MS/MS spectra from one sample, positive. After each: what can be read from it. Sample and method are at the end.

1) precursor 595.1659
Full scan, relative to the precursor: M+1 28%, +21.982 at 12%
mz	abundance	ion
415.206	0.01
433.113	1.00	C21H21O10+ (loss of C6H10O5)
434.105	0.16
Call: The ion is C27H31O15+. RT = 1502 s Collision energy 35.

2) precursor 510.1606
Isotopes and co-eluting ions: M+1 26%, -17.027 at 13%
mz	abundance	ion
331.080	1.00	C17H15O7+ (loss of C6H13NO5)
491.549	0.01
492.463	0.13
Call: The ion is C23H28NO12+. RT = 2596 s Collision energy 35.

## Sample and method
Listed for the study as a whole: Lotus japonicus, blank sample
Instrument: LTQ-FT (Thermo Fisher Scientific)
This injection: ecotype: MG-20; organism: Lotus japonicus; tissue: flower
Title: Lotus japonicus flower metabolite analysis
Accession: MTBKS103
